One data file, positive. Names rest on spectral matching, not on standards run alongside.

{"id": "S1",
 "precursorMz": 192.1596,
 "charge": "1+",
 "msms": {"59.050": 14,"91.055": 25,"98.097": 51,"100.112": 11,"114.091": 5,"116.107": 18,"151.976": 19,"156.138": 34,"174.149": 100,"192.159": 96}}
Tentative: Triisopropanolamine (C9H21NO3, [M+H]+), CC(O)CN(CC(C)O)CC(C)O, or a close isomer. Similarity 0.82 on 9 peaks. Retention 0.6 min.
Peaks: 59.050: C3H7O+; 98.097: C6H12N+ (C3H10O3 lost); 114.091: C6H12NO+ (C3H10O2 lost); 116.107: C6H14NO+ (C3H8O2 lost); 156.138: C9H18NO+ (2 H2O lost); 174.149: C9H20NO2+ (H2O lost); 192.159: precursor

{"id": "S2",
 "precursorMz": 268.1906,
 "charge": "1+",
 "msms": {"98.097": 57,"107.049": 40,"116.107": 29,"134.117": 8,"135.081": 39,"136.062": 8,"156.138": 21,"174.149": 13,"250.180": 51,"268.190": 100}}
Likely formula C15H25NO3 ([M+H]+, ion C15H26NO3+). Class: Phenol ethers. Estimated probability 0.94. Retention 0.9 min.
Peaks: 98.097: C6H12N+; 107.049: C7H7O+; 116.107: C6H14NO+; 134.117: C6H16NO2+; 135.081: C9H11O+; 156.138: C9H18NO+; 174.149: C9H20NO2+ (C6H6O lost); 268.190: precursor
Ranked candidates for C15H25NO3 [M+H]+: CC(O)CN(CC(C)O)C(C)COc1ccccc1 (in silico): 0.23; not listed: 0.77

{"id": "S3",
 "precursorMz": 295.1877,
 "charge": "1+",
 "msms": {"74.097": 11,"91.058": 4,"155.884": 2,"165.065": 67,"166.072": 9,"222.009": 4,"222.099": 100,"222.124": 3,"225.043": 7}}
Not annotated. Retention 0.8 min.

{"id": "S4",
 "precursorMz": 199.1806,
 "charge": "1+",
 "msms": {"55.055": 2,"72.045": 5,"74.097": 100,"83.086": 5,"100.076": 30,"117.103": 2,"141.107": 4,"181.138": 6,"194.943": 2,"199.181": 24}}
Likely formula C11H22N2O ([M+H]+, ion C11H23N2O+). Class: Organic carbonic acids and derivatives. Estimated probability 0.95. Retention 0.9 min.
Peaks: 72.045: C3H6NO+; 74.097: C4H12N+; 83.086: C6H11+; 100.076: C5H10NO+ (C6H13N lost); 199.181: precursor
Ranked candidates for C11H22N2O [M+H]+: 3-cyclohexyl-1,1-diethylurea, CCN(CC)C(=O)NC1CCCCC1: 0.20; not listed: 0.80

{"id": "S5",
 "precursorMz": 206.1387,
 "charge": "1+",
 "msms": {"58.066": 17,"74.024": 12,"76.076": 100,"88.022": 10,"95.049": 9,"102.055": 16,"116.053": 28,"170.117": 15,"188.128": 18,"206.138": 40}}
Level 2: Dexpanthenol | C9H19NO4 | [M+H]+ | CC(C)(CO)C(O)C(=O)NCCCO Stereochemistry is not determined. Compound class: Lipids and lipid-like molecules > Fatty Acyls. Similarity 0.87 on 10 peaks. Retention 0.5 min.
Peaks: 58.066: C3H8N+; 74.024: C2H4NO2+; 76.076: C3H10NO+; 95.049: C6H7O+; 102.055: C4H8NO2+ (*C(=O)NCCCO); 170.117: C9H16NO2+ (2 H2O lost); 206.138: precursor

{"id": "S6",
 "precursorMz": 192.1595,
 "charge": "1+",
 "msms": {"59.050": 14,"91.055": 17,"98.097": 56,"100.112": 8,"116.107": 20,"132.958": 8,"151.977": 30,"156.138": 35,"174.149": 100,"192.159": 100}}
[M+H]+ of C9H21NO3. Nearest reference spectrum Triisopropanolamine, CC(O)CN(CC(C)O)CC(C)O; the fit is partial, so an isomer is as likely. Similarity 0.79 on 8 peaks. Retention 0.7 min.
Peaks: 59.050: C3H7O+; 98.097: C6H12N+ (C3H10O3 lost); 116.107: C6H14NO+ (C3H8O2 lost); 156.138: C9H18NO+ (2 H2O lost); 174.149: C9H20NO2+ (H2O lost); 192.159: precursor

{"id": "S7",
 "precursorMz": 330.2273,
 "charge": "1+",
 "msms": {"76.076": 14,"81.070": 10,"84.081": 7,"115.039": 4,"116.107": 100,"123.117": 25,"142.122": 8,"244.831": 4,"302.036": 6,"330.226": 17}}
Likely formula C17H31NO5 ([M+H]+, ion C17H32NO5+). Class: Fatty Acyls. Estimated probability 0.97. Retention 0.9 min.
Peaks: 76.076: C3H10NO+; 81.070: C6H9+; 84.081: C5H10N+; 115.039: C5H7O3+; 116.107: C6H14NO+; 123.117: C9H15+; 142.122: C8H16NO+; 330.226: precursor
Ranked candidates for C17H31NO5 [M+H]+: COCCN1C(C)(C)CC(OC(=O)CCCC(=O)O)CC1(C)C (in silico): 0.09; COCCN1C(C)(C)CC(OC(=O)CCC(=O)OC)CC1(C)C (in silico): 0.06; not listed: 0.85

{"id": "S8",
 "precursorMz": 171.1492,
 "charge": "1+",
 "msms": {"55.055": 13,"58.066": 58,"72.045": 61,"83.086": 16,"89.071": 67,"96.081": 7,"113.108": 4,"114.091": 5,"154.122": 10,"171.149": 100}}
Likely formula C9H18N2O ([M+H]+, ion C9H19N2O+). Estimated probability 0.83. Retention 0.5 min.
Peaks: 55.055: C4H7+; 58.066: C3H8N+; 72.045: C3H6NO+ (C6H13N lost); 83.086: C6H11+ (C3H8N2O lost); 89.071: C3H9N2O+ (C6H10 lost); 96.081: C6H10N+ (C3H9NO lost); 113.108: C6H13N2+ (C3H6O lost); 114.091: C6H12NO+ (C3H7N lost); 154.122: C9H16NO+ (NH3 lost); 171.149: precursor
Ranked candidates for C9H18N2O [M+H]+: CC1(C)CC(=NO)CC(C)(C)N1: 0.10; not listed: 0.90

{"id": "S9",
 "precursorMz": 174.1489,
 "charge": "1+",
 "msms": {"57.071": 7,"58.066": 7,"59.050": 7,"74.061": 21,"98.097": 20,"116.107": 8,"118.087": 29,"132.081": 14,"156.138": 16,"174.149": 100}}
Composition C9H20NO2+; not identified further. Estimated probability 0.99. Retention 0.4 min.
Peaks: 57.071: C4H9+; 58.066: C3H8N+; 59.050: C3H7O+; 74.061: C3H8NO+; 98.097: C6H12N+ (C3H8O2 lost); 116.107: C6H14NO+ (C3H6O lost); 118.087: C5H12NO2+ (C4H8 lost); 156.138: C9H18NO+ (H2O lost); 174.149: precursor

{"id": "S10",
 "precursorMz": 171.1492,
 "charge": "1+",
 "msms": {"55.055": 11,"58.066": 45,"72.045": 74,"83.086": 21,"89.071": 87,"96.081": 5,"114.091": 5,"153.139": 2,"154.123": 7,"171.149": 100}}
Likely formula C9H18N2O ([M+H]+, ion C9H19N2O+). Estimated probability 0.93. Retention 0.6 min.
Peaks: 55.055: C4H7+; 58.066: C3H8N+; 72.045: C3H6NO+ (C6H13N lost); 83.086: C6H11+ (C3H8N2O lost); 89.071: C3H9N2O+ (C6H10 lost); 96.081: C6H10N+ (C3H9NO lost); 114.091: C6H12NO+ (C3H7N lost); 154.123: C9H16NO+ (NH3 lost); 171.149: precursor
Ranked candidates for C9H18N2O [M+H]+: 3-Cyclohexyl-1,1-dimethylurea, CN(C)C(=O)NC1CCCCC1: 0.43; not listed: 0.57

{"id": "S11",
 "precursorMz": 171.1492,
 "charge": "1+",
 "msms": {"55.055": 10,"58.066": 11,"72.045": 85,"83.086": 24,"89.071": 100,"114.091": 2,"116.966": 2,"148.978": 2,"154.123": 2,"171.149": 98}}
Likely formula C9H18N2O ([M+H]+, ion C9H19N2O+). Estimated probability 0.90. Retention 0.9 min.
Peaks: 55.055: C4H7+; 58.066: C3H8N+; 72.045: C3H6NO+ (C6H13N lost); 83.086: C6H11+ (C3H8N2O lost); 89.071: C3H9N2O+ (C6H10 lost); 171.149: precursor
Ranked candidates for C9H18N2O [M+H]+: 3-Cyclohexyl-1,1-dimethylurea, CN(C)C(=O)NC1CCCCC1: 0.28; not listed: 0.72

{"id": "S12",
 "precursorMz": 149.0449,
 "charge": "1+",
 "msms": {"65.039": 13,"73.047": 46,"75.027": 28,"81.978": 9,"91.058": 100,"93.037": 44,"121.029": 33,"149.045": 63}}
No annotation. Retention 0.6 min.

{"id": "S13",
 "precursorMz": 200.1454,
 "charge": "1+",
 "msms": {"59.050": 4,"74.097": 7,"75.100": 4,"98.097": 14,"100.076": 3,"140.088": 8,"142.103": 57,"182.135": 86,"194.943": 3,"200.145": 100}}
Neutral formula C9H18BNO3 ([M+H]+); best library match Triisopropanolamine borate, SMILES CC1CN2CC(C)OB(O1)OC(C)C2. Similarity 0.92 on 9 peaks. Retention 0.6 min.

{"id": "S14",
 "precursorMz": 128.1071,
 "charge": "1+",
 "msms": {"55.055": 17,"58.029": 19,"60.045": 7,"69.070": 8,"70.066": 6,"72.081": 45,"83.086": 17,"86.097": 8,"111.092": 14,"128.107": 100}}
Composition C7H14NO+; not identified further. Estimated probability 0.97. Retention 0.8 min.
Peaks: 55.055: C4H7+ (C3H7NO lost); 58.029: C2H4NO+ (C5H10 lost); 60.045: C2H6NO+ (C5H8 lost); 69.070: C5H9+ (C2H5NO lost); 70.066: C4H8N+ (C3H6O lost); 72.081: C4H10N+ (C3H4O lost); 83.086: C6H11+ (CH3NO lost); 86.097: C5H12N+ (C2H2O lost); 128.107: precursor

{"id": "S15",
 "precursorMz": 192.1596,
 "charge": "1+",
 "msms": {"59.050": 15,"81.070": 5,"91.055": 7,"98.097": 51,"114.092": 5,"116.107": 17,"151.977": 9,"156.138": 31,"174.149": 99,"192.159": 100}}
[M+H]+ of Triisopropanolamine (C9H21NO3); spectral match. OC(C)CN(CC(C)O)CC(C)O. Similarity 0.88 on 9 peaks. Retention 0.5 min.
Peaks: 59.050: C3H7O+; 81.070: C6H9+; 98.097: C6H12N+ (C3H10O3 lost); 114.092: C6H12NO+ (C3H10O2 lost); 116.107: C6H14NO+ (C3H8O2 lost); 156.138: C9H18NO+ (2 H2O lost); 174.149: C9H20NO2+ (H2O lost); 192.159: precursor

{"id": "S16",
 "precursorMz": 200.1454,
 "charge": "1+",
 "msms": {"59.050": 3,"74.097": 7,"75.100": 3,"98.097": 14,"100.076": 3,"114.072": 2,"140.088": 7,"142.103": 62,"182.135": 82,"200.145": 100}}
C9H18BNO3, seen as [M+H]+. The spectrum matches Triisopropanolamine borate, CC1CN2CC(C)OB(O1)OC(C)C2 (MSI level 2). Retention 0.5 min.

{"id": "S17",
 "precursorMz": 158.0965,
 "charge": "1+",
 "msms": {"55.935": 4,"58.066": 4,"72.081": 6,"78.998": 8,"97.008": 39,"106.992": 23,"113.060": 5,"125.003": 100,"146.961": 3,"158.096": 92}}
Not annotated. Retention 0.5 min.

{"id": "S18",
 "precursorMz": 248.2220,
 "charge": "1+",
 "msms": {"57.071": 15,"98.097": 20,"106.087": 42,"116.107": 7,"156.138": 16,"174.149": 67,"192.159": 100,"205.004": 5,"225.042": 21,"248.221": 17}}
Likely formula C13H29NO3 ([M+H]+, ion C13H30NO3+). Estimated probability 0.91. Retention 0.8 min.
Peaks: 57.071: C4H9+; 98.097: C6H12N+; 106.087: C4H12NO2+; 116.107: C6H14NO+; 174.149: C9H20NO2+ (C4H10O lost); 192.159: C9H22NO3+ (C4H8 lost); 248.221: precursor

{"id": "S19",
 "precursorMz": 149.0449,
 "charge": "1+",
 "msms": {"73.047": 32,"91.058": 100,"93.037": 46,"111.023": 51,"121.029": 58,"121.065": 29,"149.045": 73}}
Unassigned. Retention 0.3 min.

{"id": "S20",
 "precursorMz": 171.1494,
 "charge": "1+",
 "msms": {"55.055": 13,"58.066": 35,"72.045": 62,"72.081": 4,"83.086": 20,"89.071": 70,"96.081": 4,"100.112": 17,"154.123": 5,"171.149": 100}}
Likely formula C9H18N2O ([M+H]+, ion C9H19N2O+). Estimated probability 0.91. Retention 0.2 min.
Peaks: 55.055: C4H7+; 58.066: C3H8N+; 72.045: C3H6NO+ (C6H13N lost); 72.081: C4H10N+ (C5H9NO lost); 83.086: C6H11+ (C3H8N2O lost); 89.071: C3H9N2O+ (C6H10 lost); 96.081: C6H10N+ (C3H9NO lost); 100.112: C6H14N+ (C3H5NO lost); 154.123: C9H16NO+ (NH3 lost); 171.149: precursor
Ranked candidates for C9H18N2O [M+H]+: 3-Cyclohexyl-1,1-dimethylurea, CN(C)C(=O)NC1CCCCC1: 0.42; not listed: 0.58

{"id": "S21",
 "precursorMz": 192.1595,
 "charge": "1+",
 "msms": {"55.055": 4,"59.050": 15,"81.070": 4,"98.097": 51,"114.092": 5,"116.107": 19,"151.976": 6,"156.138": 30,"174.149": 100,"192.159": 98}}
[M+H]+ of Triisopropanolamine (C9H21NO3); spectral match. C(C)(O)CN(CC(C)O)CC(C)O. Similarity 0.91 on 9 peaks. Retention 0.5 min.
Peaks: 59.050: C3H7O+; 81.070: C6H9+; 98.097: C6H12N+ (C3H10O3 lost); 114.092: C6H12NO+ (C3H10O2 lost); 116.107: C6H14NO+ (C3H8O2 lost); 156.138: C9H18NO+ (2 H2O lost); 174.149: C9H20NO2+ (H2O lost); 192.159: precursor

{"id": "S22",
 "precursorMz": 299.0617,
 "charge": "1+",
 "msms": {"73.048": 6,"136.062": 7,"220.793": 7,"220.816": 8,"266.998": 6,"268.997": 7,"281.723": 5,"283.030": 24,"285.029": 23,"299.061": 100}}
No annotation. Retention 0.6 min.

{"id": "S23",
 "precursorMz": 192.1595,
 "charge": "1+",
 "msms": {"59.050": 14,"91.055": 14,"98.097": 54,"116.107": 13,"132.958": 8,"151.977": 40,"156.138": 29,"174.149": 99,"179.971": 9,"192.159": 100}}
Composition C9H22NO3+; not identified further. Class: Organonitrogen compounds. Estimated probability 1.00. May be an in-source fragment of S18. Retention 0.8 min.
Peaks: 59.050: C3H7O+; 91.055: C7H7+; 98.097: C6H12N+ (C3H10O3 lost); 116.107: C6H14NO+ (C3H8O2 lost); 156.138: C9H18NO+ (2 H2O lost); 174.149: C9H20NO2+ (H2O lost); 192.159: precursor

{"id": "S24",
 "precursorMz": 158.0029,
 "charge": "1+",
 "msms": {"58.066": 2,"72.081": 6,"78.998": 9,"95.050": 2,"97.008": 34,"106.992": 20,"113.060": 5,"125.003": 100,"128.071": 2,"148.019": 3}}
No annotation. Retention 0.5 min.

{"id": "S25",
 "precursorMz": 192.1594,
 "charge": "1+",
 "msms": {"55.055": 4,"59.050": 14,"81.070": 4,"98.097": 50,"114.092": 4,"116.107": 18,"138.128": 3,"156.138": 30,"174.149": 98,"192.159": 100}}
Neutral formula C9H21NO3 ([M+H]+); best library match Triisopropanolamine, SMILES CC(O)CN(CC(C)O)CC(C)O. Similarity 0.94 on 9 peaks. Retention 0.3 min.
Peaks: 59.050: C3H7O+; 81.070: C6H9+; 98.097: C6H12N+ (C3H10O3 lost); 114.092: C6H12NO+ (C3H10O2 lost); 116.107: C6H14NO+ (C3H8O2 lost); 138.128: C9H16N+ (3 H2O lost); 156.138: C9H18NO+ (2 H2O lost); 174.149: C9H20NO2+ (H2O lost); 192.159: precursor

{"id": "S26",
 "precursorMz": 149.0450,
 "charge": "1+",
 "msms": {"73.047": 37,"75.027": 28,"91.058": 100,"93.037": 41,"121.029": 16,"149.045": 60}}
No annotation. Retention 0.7 min.

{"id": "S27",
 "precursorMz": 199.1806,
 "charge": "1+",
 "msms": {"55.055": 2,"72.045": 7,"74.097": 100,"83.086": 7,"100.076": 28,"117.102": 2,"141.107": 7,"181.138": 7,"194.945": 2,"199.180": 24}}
Likely formula C11H22N2O ([M+H]+, ion C11H23N2O+). Class: Organic carbonic acids and derivatives. Estimated probability 0.95. Retention 0.8 min.
Peaks: 72.045: C3H6NO+; 74.097: C4H12N+; 83.086: C6H11+; 100.076: C5H10NO+ (C6H13N lost); 199.180: precursor
Ranked candidates for C11H22N2O [M+H]+: 3-cyclohexyl-1,1-diethylurea, CCN(CC)C(=O)NC1CCCCC1: 0.20; not listed: 0.80

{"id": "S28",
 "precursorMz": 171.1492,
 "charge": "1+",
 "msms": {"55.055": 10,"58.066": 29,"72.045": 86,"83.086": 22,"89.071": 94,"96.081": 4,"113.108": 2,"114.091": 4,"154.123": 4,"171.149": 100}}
Likely formula C9H18N2O ([M+H]+, ion C9H19N2O+). Estimated probability 0.88. Retention 0.7 min.
Peaks: 55.055: C4H7+; 58.066: C3H8N+; 72.045: C3H6NO+ (C6H13N lost); 83.086: C6H11+ (C3H8N2O lost); 89.071: C3H9N2O+ (C6H10 lost); 96.081: C6H10N+ (C3H9NO lost); 114.091: C6H12NO+ (C3H7N lost); 154.123: C9H16NO+ (NH3 lost); 171.149: precursor
Ranked candidates for C9H18N2O [M+H]+: 3-Cyclohexyl-1,1-dimethylurea, CN(C)C(=O)NC1CCCCC1: 0.27; not listed: 0.73

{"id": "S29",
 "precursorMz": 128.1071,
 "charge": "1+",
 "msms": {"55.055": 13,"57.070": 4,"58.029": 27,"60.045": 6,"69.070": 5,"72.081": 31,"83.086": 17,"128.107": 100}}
Composition C7H14NO+; not identified further. Estimated probability 0.97. Retention 0.2 min.
Peaks: 55.055: C4H7+ (C3H7NO lost); 57.070: C4H9+ (C3H5NO lost); 58.029: C2H4NO+ (C5H10 lost); 60.045: C2H6NO+ (C5H8 lost); 69.070: C5H9+ (C2H5NO lost); 72.081: C4H10N+ (C3H4O lost); 83.086: C6H11+ (CH3NO lost); 128.107: precursor

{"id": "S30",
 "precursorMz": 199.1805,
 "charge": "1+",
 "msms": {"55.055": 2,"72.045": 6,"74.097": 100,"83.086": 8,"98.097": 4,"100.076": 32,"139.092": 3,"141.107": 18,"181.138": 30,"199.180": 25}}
Likely formula C11H22N2O ([M+H]+, ion C11H23N2O+). Class: Organic carbonic acids and derivatives. Estimated probability 0.92. Retention 0.6 min.
Peaks: 72.045: C3H6NO+; 74.097: C4H12N+; 83.086: C6H11+; 98.097: C6H12N+; 100.076: C5H10NO+ (C6H13N lost); 199.180: precursor
Ranked candidates for C11H22N2O [M+H]+: 3-cyclohexyl-1,1-diethylurea, CCN(CC)C(=O)NC1CCCCC1: 0.20; not listed: 0.80

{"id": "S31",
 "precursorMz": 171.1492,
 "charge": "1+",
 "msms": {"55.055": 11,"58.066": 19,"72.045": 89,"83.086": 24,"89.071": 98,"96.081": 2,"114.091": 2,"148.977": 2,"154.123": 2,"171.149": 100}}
Likely formula C9H18N2O ([M+H]+, ion C9H19N2O+). Estimated probability 0.89. Retention 0.8 min.
Peaks: 55.055: C4H7+; 58.066: C3H8N+; 72.045: C3H6NO+ (C6H13N lost); 83.086: C6H11+ (C3H8N2O lost); 89.071: C3H9N2O+ (C6H10 lost); 171.149: precursor
Ranked candidates for C9H18N2O [M+H]+: 3-Cyclohexyl-1,1-dimethylurea, CN(C)C(=O)NC1CCCCC1: 0.28; not listed: 0.72

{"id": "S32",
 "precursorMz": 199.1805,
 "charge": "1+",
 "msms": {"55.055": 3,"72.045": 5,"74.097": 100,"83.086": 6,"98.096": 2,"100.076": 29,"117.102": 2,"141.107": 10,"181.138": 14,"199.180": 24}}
Likely formula C11H22N2O ([M+H]+, ion C11H23N2O+). Class: Organic carbonic acids and derivatives. Estimated probability 0.94. Retention 0.7 min.
Peaks: 72.045: C3H6NO+; 74.097: C4H12N+; 83.086: C6H11+; 100.076: C5H10NO+ (C6H13N lost); 199.180: precursor
Ranked candidates for C11H22N2O [M+H]+: 3-cyclohexyl-1,1-diethylurea, CCN(CC)C(=O)NC1CCCCC1: 0.20; not listed: 0.80

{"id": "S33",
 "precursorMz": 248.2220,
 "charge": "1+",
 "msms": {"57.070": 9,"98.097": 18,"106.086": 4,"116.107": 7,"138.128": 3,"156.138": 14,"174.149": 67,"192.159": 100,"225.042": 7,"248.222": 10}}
Likely formula C13H29NO3 ([M+H]+, ion C13H30NO3+). Estimated probability 0.91. Retention 0.7 min.
Peaks: 57.070: C4H9+; 98.097: C6H12N+; 116.107: C6H14NO+; 174.149: C9H20NO2+ (C4H10O lost); 192.159: C9H22NO3+ (C4H8 lost); 248.222: precursor

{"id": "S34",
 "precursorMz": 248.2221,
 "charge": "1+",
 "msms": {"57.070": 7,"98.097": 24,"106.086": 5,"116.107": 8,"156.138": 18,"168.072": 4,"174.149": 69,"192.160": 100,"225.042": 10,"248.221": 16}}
Likely formula C13H29NO3 ([M+H]+, ion C13H30NO3+). Estimated probability 0.91. Retention 0.6 min.
Peaks: 57.070: C4H9+; 98.097: C6H12N+; 106.086: C4H12NO2+; 116.107: C6H14NO+; 174.149: C9H20NO2+ (C4H10O lost); 192.160: C9H22NO3+ (C4H8 lost); 248.221: precursor

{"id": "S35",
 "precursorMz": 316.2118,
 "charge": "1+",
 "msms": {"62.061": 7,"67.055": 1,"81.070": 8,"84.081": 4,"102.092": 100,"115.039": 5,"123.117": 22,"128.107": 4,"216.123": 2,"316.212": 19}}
Likely formula C16H29NO5 ([M+H]+, ion C16H30NO5+). Class: Fatty Acyls. Estimated probability 0.90. Retention 0.7 min.
Peaks: 62.061: C2H8NO+; 81.070: C6H9+; 102.092: C5H12NO+; 115.039: C5H7O3+; 123.117: C9H15+; 128.107: C7H14NO+; 316.212: precursor
Ranked candidates for C16H29NO5 [M+H]+: COC(=O)CCC(=O)OCCN1C(C)(C)CC(O)CC1(C)C: 0.11; CC1(C)CC(OC(=O)CCCC(=O)O)CC(C)(C)N1CCO (in silico): 0.03; COC(=O)CCC(=O)OC1CC(C)(C)N(CCO)C(C)(C)C1 (in silico): 0.03; not listed: 0.83

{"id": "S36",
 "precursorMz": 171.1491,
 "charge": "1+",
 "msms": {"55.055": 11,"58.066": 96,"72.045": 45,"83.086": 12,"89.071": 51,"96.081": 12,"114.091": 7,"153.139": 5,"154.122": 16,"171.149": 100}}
Likely formula C9H18N2O ([M+H]+, ion C9H19N2O+). Estimated probability 0.85. Retention 0.4 min.
Peaks: 55.055: C4H7+; 58.066: C3H8N+; 72.045: C3H6NO+ (C6H13N lost); 83.086: C6H11+ (C3H8N2O lost); 89.071: C3H9N2O+ (C6H10 lost); 96.081: C6H10N+ (C3H9NO lost); 114.091: C6H12NO+ (C3H7N lost); 153.139: C9H17N2+ (H2O lost); 154.122: C9H16NO+ (NH3 lost); 171.149: precursor
Ranked candidates for C9H18N2O [M+H]+: CC1(C)CC(=NO)CC(C)(C)N1: 0.10; not listed: 0.90

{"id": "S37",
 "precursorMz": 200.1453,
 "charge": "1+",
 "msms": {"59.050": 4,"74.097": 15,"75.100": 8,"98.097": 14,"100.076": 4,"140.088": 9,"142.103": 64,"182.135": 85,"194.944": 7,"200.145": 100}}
Level 2: Triisopropanolamine borate | C9H18BNO3 | [M+H]+ | CC1CN2CC(C)OB(O1)OC(C)C2. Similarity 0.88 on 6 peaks. Retention 0.7 min.

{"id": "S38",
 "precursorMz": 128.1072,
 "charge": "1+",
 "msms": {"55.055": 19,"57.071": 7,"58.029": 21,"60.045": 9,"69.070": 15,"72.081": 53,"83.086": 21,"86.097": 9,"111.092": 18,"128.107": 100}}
Composition C7H14NO+; not identified further. Estimated probability 0.97. Retention 0.9 min.
Peaks: 55.055: C4H7+ (C3H7NO lost); 57.071: C4H9+ (C3H5NO lost); 58.029: C2H4NO+ (C5H10 lost); 60.045: C2H6NO+ (C5H8 lost); 69.070: C5H9+ (C2H5NO lost); 72.081: C4H10N+ (C3H4O lost); 83.086: C6H11+ (CH3NO lost); 86.097: C5H12N+ (C2H2O lost); 128.107: precursor

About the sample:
Sample origin: Synechococcus elongatus
Instrument: Q Exactive HF
Study design: Pulldown of small molecules binding E. coli CutA from cell extracts of Synechococcus elongatus delta cutA or E. coli wild type. Extracts were incubated with CutA or without protein (control), then extracted with ethyl acetate and analysed by LC-MS.
Preparation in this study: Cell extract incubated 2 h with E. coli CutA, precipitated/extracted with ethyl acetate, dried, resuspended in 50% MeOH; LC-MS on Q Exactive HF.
This injection: treatment: no protein control; genotype: cutA knockout; material: cell extract; extract: ethyl acetate, resuspended in 50% methanol
Title: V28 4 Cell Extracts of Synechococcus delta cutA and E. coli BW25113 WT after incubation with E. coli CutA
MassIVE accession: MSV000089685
